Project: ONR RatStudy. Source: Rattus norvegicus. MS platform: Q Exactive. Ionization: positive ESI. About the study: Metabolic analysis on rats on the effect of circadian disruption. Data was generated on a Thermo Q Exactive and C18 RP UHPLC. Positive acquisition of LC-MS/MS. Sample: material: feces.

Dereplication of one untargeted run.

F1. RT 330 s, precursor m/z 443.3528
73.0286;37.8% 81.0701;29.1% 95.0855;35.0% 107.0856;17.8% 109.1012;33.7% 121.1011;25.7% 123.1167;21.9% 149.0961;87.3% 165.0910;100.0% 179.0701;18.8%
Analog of 11-oxo-alpha-amyrin (CC1CCC2(C)CCC3(C)C(=CC(=O)C4C5(C)CCC(O)C(C)(C)C5CCC43C)C2C1C); mass difference +1.9793, +O -CH2. 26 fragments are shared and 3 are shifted. Formula C29H46O3, [M+H]+. Treat the relationship as a lead only.
Fragment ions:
- 81.0701: C6H9+
- 95.0855: C7H11+
- 107.0856: C8H11+
- 109.1012: C8H13+
- 123.1167: C9H15+
- 149.0961: C10H13O+
- 165.0910: C10H13O2+

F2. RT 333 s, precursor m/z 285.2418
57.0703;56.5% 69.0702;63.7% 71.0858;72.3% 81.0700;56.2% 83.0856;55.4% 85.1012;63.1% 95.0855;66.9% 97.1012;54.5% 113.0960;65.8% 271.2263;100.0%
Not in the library, but it fragments like Methyl 12-hydroxyoctadecanoate (CCCCCCC(O)CCCCCCCCCCC(=O)OC) offset by -30.0470 = -C2H6. (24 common, 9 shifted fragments) Ion C17H33O3+, neutral C17H32O3. Treat the relationship as a lead only.
Fragment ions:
- 57.0703: C4H9+
- 69.0702: C5H9+
- 71.0858: C5H11+
- 81.0700: C6H9+
- 83.0856: C6H11+
- 85.1012: C6H13+
- 95.0855: C7H11+
- 97.1012: C7H13+

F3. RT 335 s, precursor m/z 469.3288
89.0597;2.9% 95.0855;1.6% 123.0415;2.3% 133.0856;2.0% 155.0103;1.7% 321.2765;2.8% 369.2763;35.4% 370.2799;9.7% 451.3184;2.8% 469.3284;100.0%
Composition C28H46NaO4+; not identified further. This ion alone may not settle the call.
Fragment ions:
- 95.0855: C7H11+
- 123.0415: C5H8NaO2+
- 321.2765: C19H38NaO2+
- 369.2763: C23H38NaO2+
- 451.3184: C28H44NaO3+ (H2O lost)
- 469.3284: C28H46NaO4+ (precursor)

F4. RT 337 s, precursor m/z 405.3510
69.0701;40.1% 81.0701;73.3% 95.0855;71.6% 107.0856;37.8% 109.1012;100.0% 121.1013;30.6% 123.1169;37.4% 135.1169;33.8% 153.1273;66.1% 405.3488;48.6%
Composition C30H45+; not identified further.
Fragment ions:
- 69.0701: C5H9+
- 81.0701: C6H9+
- 95.0855: C7H11+
- 107.0856: C8H11+
- 109.1012: C8H13+
- 123.1169: C9H15+
- 135.1169: C10H15+
- 405.3488: C30H45+ (precursor)
Chance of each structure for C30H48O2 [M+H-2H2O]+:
- Ganodermadiol, CC(=CCCC(C)C1CCC2(C)C3=CCC4C(C)(CCC(O)C4(C)C)C3=CCC12C)CO (10%)
- not listed (90%)

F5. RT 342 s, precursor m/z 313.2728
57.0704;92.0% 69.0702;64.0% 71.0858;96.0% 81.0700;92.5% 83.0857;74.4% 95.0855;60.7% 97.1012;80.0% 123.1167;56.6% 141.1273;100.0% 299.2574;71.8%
Composition C19H37O3+; not identified further. Likely class: Fatty Acyls.
Fragment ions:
- 57.0704: C4H9+
- 69.0702: C5H9+
- 71.0858: C5H11+
- 81.0700: C6H9+
- 83.0857: C6H11+
- 95.0855: C7H11+
- 97.1012: C7H13+
- 123.1167: C9H15+
- 141.1273: C9H17O+
- 299.2574: C18H35O3+ (CH2 lost)

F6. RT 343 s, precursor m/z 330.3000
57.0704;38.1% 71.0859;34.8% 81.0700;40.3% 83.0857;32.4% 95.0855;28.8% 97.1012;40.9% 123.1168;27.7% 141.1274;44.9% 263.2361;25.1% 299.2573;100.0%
Composition C19H40NO3+; not identified further.
Fragment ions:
- 57.0704: C4H9+
- 71.0859: C5H11+
- 81.0700: C6H9+
- 83.0857: C6H11+
- 95.0855: C7H11+
- 97.1012: C7H13+
- 123.1168: C9H15+
- 141.1274: C9H17O+
- 263.2361: C18H31O+ (CH9NO2 lost)
- 299.2573: C18H35O3+ (CH5N lost)

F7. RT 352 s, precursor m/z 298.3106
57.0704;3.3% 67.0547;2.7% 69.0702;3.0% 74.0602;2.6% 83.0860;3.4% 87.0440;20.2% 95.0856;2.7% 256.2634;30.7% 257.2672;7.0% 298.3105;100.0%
Ion C19H40NO+, likely [M+H]+ of C19H39NO; structure open. Likely class: Fatty Acyls.
Fragment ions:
- 57.0704: C4H9+
- 67.0547: C5H7+
- 69.0702: C5H9+
- 74.0602: C3H8NO+
- 83.0860: C6H11+
- 95.0856: C7H11+
- 256.2634: C16H34NO+ (C3H6 lost)
- 298.3105: C19H40NO+ (precursor)

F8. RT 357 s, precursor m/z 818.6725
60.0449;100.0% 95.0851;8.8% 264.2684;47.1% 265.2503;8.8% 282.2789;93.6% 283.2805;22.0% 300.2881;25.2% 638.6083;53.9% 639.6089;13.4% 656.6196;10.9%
Ion C46H92NO10+, likely [M+H]+ of C46H91NO10; structure open.
Fragment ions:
- 60.0449: C2H6NO+
- 95.0851: C7H11+
- 264.2684: C18H34N+
- 282.2789: C18H36NO+
- 300.2881: C18H38NO2+
- 638.6083: C40H80NO4+
- 656.6196: C40H82NO5+
